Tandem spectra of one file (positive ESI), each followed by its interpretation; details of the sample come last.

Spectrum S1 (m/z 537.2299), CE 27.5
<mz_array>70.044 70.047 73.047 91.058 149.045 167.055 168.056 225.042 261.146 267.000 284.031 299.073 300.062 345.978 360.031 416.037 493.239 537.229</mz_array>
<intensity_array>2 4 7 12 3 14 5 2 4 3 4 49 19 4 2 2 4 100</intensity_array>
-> Unassigned.

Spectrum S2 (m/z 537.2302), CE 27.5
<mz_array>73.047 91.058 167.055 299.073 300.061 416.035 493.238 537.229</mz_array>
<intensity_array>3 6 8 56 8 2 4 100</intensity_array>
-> Unknown.

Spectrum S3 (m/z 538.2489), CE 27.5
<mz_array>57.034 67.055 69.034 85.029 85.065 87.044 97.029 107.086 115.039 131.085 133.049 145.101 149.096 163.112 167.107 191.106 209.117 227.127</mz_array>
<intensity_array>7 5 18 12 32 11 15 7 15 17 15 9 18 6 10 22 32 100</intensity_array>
<annotation>"C3H5O+" "C5H7+" "C4H5O+" "C4H5O2+" "C5H9O+" "C4H7O2+" "C5H5O2+" "C8H11+" "C5H7O3+" "C10H11+" "C5H9O4+" "C11H13+" "C10H13O+" "C11H15O+" "C10H15O2+" "C12H15O2+" "C12H17O3+" "C12H19O4+"</annotation>
-> Likely formula C23H36O13 ([M+NH4]+, ion C23H40NO13+). Class: Fatty Acyls. Confidence 1.00.
Structure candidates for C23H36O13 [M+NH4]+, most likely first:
  19% O=C(O)CC1CCC(=O)C1CC=CCCOC1OC(COC2OCC(O)(CO)C2O)C(O)C(O)C1O (in silico)
  81% none of these

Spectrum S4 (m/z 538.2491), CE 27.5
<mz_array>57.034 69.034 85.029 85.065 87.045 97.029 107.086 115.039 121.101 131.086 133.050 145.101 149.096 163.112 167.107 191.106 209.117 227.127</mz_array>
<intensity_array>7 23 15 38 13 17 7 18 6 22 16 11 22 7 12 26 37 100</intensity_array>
<annotation>"C3H5O+" "C4H5O+" "C4H5O2+" "C5H9O+" "C4H7O2+" "C5H5O2+" "C8H11+" "C5H7O3+" "C9H13+" "C10H11+" "C5H9O4+" "C11H13+" "C10H13O+" "C11H15O+" "C10H15O2+" "C12H15O2+" "C12H17O3+" "C12H19O4+"</annotation>
-> Likely formula C23H36O13 ([M+NH4]+, ion C23H40NO13+). Class: Fatty Acyls. Confidence 1.00.
Structure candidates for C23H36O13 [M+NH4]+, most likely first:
  19% O=C(O)CC1CCC(=O)C1CC=CCCOC1OC(COC2OCC(O)(CO)C2O)C(O)C(O)C1O (in silico)
  81% none of these

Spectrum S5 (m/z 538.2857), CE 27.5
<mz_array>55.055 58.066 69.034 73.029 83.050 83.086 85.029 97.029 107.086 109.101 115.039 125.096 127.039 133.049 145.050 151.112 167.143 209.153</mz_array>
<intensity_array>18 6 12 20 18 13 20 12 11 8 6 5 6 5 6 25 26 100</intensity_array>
<annotation>"C4H7+" "" "C4H5O+" "C3H5O2+" "C5H7O+" "C6H11+" "C4H5O2+" "C5H5O2+" "C8H11+" "C8H13+" "C5H7O3+" "C8H13O+" "C6H7O3+" "C5H9O4+" "C6H9O4+" "C10H15O+" "C11H19O+" "C13H21O2+"</annotation>
-> Ion formula C24H44NO12+; adduct and structure open. Confidence 0.99.

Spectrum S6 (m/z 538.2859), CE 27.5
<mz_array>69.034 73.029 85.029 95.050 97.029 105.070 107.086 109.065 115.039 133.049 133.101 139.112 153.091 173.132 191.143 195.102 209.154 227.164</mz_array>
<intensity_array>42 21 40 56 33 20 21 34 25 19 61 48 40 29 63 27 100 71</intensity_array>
<annotation>"C4H5O+" "C3H5O2+" "C4H5O2+" "C6H7O+" "C5H5O2+" "C8H9+" "C8H11+" "C7H9O+" "C5H7O3+" "C5H9O4+" "C10H13+" "C9H15O+" "C9H13O2+" "C13H17+" "C13H19O+" "C11H15O3+" "C13H21O2+" "C13H23O3+"</annotation>
-> Likely formula C24H40O12 ([M+NH4]+, ion C24H44NO12+). Confidence 0.99.

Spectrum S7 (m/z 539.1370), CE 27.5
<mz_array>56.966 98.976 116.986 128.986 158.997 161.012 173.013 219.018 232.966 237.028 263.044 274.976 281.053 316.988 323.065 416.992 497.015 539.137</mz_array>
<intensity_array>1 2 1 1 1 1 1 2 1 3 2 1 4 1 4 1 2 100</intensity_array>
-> Unknown.

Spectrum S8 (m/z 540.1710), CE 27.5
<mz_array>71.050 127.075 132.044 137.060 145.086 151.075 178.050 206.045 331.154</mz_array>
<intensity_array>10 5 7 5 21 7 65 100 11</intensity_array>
<annotation>"C4H7O+" "C7H11O2+" "C8H6NO+" "C8H9O2+" "C7H13O3+" "C9H11O2+" "C9H8NO3+" "C10H8NO4+" "C19H23O5+"</annotation>
-> Ion formula probably C24H30NO13+. Confidence 0.53.

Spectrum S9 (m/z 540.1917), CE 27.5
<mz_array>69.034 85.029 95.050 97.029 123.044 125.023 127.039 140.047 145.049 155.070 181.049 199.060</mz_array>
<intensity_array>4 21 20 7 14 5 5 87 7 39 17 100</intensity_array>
<annotation>"C4H5O+" "C4H5O2+" "C6H7O+" "C5H5O2+" "C7H7O2+" "C6H5O3+" "C6H7O3+" "C7H8O3+•" "C6H9O4+" "C8H11O3+" "C9H9O4+" "C9H11O5+"</annotation>
-> Ion formula C21H34NO15+; adduct and structure open. Class: Tannins. Confidence 1.00.

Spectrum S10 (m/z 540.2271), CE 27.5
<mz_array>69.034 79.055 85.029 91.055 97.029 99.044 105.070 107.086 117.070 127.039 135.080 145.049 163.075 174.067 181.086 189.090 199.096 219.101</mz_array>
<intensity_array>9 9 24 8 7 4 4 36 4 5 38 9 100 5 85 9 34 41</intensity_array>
<annotation>"C4H5O+" "C6H7+" "C4H5O2+" "C7H7+" "C5H5O2+" "C5H7O2+" "C8H9+" "C8H11+" "C9H9+" "C6H7O3+" "C9H11O+" "C6H9O4+" "C10H11O2+" "" "C10H13O3+" "C12H13O2+" "C10H15O4+" "C13H15O3+"</annotation>
-> Likely formula C22H34O14 ([M+NH4]+, ion C22H38NO14+). Confidence 0.98.

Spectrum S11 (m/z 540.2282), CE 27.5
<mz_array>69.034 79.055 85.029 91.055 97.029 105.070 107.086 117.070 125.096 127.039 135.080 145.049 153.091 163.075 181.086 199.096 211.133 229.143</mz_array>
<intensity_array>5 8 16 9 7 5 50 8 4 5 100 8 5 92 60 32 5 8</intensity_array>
<annotation>"C4H5O+" "C6H7+" "C4H5O2+" "C7H7+" "C5H5O2+" "C8H9+" "C8H11+" "C9H9+" "C8H13O+" "C6H7O3+" "C9H11O+" "C6H9O4+" "C9H13O2+" "C10H11O2+" "C10H13O3+" "C10H15O4+" "C12H19O3+" "C12H21O4+"</annotation>
-> Likely formula C22H34O14 ([M+NH4]+, ion C22H38NO14+). Class: Prenol lipids. Confidence 0.99.

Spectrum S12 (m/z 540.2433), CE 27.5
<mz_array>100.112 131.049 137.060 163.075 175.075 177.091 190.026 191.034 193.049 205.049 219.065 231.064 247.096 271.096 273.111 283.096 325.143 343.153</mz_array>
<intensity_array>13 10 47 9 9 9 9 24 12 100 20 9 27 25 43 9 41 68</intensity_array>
<annotation>"" "C9H7O+" "C8H9O2+" "C10H11O2+" "C11H11O2+" "C11H13O2+" "" "C10H7O4+" "C10H9O4+" "C11H9O4+" "C12H11O4+" "" "C14H15O4+" "C16H15O4+" "C16H17O4+" "C17H15O4+" "" "C20H23O5+ loss of C6H15NO6"</annotation>
-> Likely formula C26H34O11 ([M+NH4]+, ion C26H38NO11+). Confidence 0.98.

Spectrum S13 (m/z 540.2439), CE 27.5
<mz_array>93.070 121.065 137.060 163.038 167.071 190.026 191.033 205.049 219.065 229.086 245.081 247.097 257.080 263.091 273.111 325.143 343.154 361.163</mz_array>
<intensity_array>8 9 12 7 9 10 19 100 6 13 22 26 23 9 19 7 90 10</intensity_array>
<annotation>"C7H9+" "C8H9O+" "C8H9O2+" "C9H7O3+" "C9H11O3+" "C10H6O4+•" "C10H7O4+" "C11H9O4+" "C12H11O4+" "C14H13O3+" "C14H13O4+" "C14H15O4+" "C15H13O4+" "C14H15O5+" "" "" "C20H23O5+ loss of C6H15NO6" ""</annotation>
-> Likely formula C26H34O11 ([M+NH4]+, ion C26H38NO11+). Confidence 0.97.

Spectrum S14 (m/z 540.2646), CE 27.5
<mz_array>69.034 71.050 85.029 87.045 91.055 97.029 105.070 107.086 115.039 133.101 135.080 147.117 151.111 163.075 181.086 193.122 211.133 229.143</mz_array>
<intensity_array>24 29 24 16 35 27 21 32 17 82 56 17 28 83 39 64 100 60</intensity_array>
<annotation>"C4H5O+" "C4H7O+" "C4H5O2+" "C4H7O2+" "C7H7+" "C5H5O2+" "C8H9+" "C8H11+" "C5H7O3+" "C10H13+" "C9H11O+" "C11H15+" "C10H15O+" "C10H11O2+" "C10H13O3+" "C12H17O2+" "C12H19O3+" "C12H21O4+"</annotation>
-> Likely formula C23H38O13 ([M+NH4]+, ion C23H42NO13+). Confidence 0.99.

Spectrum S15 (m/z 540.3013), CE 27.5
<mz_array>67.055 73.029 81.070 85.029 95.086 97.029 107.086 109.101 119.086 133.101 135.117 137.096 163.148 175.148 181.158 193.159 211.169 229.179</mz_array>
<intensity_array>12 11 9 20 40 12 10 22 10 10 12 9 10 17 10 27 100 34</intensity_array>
<annotation>"C5H7+" "C3H5O2+" "C6H9+" "C4H5O2+" "C7H11+" "C5H5O2+" "C8H11+" "C8H13+" "C9H11+" "C10H13+" "C10H15+" "C9H13O+" "C12H19+" "C13H19+" "C12H21O+" "C13H21O+" "C13H23O2+" "C13H25O3+"</annotation>
-> Likely formula C24H42O12 ([M+NH4]+, ion C24H46NO12+). Confidence 0.97.

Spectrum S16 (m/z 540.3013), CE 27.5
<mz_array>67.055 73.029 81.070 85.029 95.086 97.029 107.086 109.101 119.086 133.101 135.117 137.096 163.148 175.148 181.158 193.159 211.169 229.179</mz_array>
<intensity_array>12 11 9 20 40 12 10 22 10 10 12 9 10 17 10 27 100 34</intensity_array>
<annotation>"C5H7+" "C3H5O2+" "C6H9+" "C4H5O2+" "C7H11+" "C5H5O2+" "C8H11+" "C8H13+" "C9H11+" "C10H13+" "C10H15+" "C9H13O+" "C12H19+" "C13H19+" "C12H21O+" "C13H21O+" "C13H23O2+" "C13H25O3+"</annotation>
-> Likely formula C24H42O12 ([M+NH4]+, ion C24H46NO12+). Confidence 0.99.
Structure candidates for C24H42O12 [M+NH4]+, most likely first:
  10% CC1CCC2(O1)C(C)(C)CC(OC1OC(COC3OCC(O)(CO)C3O)C(O)C(O)C1O)CC2(C)O
  90% none of these

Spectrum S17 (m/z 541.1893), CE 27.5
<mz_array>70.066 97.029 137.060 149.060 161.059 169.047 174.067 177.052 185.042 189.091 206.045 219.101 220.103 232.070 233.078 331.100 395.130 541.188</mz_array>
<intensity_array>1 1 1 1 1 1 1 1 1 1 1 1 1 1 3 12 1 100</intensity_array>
<annotation>"" "C5H5O2+" "C8H9O2+" "C9H9O2+" "" "C6H10NaO4+" "" "C8H10NaO3+" "C6H10NaO5+" "C12H13O2+" "" "C13H15O3+" "" "" "C11H14NaO4+" "C12H20NaO9+" "C17H24NaO9+ loss of C6H10O4" "C23H34NaO13+ precursor"</annotation>
-> Likely formula C23H34O13 ([M+Na]+, ion C23H34NaO13+). Class: Organooxygen compounds. Confidence 0.95.
Structure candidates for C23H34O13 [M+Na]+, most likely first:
  30% CCC(=O)c1cc(OC)c(OC2OC(COC3OC(C)C(O)C(O)C3O)C(O)C(O)C2O)c(OC)c1
  70% none of these

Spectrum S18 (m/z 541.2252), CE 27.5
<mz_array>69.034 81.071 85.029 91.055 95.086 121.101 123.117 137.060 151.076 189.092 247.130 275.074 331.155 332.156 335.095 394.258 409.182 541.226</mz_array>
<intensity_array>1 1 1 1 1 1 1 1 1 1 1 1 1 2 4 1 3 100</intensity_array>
<annotation>"C4H5O+" "C6H9+" "C4H5O2+" "C7H7+" "C7H11+" "C9H13+" "C9H15+" "C8H9O2+" "C9H11O2+" "C12H13O2+" "C13H20NaO3+" "C9H16NaO8+" "" "" "C11H20NaO10+" "" "C19H30NaO8+ loss of C5H8O4" "C24H38NaO12+ precursor"</annotation>
-> Likely formula C24H38O12 ([M+Na]+, ion C24H38NaO12+). Confidence 0.98.
Structure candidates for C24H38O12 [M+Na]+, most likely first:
  44% CC(=O)C=CC12OC1(C)CC(OC1OC(COC3OCC(O)(CO)C3O)C(O)C(O)C1O)CC2(C)C
  4% CC(=O)C=C=C1C(C)(C)CC(O)CC1(C)OC1OC(COC2OCC(O)(CO)C2O)C(O)C(O)C1O
  52% none of these

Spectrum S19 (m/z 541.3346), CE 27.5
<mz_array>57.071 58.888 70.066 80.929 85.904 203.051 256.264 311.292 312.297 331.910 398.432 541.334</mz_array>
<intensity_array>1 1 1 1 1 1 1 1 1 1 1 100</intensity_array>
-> Unknown.

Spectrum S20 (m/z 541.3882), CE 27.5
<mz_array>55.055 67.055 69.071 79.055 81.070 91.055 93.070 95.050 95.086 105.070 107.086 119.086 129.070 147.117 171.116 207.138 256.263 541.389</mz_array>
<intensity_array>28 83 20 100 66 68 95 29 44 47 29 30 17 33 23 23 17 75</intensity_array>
<annotation>"C4H7+" "C5H7+" "C5H9+" "C6H7+" "C6H9+" "C7H7+" "C7H9+" "C6H7O+" "C7H11+" "C8H9+" "C8H11+" "C9H11+" "C10H9+" "C11H15+" "C13H15+" "C13H19O2+" "" "C34H53O5+ precursor"</annotation>
-> Ion formula C34H53O5+; adduct and structure open. Confidence 0.98.

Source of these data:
Species named by the depositors: Clematis chinensis
MS platform: Q Exactive
Data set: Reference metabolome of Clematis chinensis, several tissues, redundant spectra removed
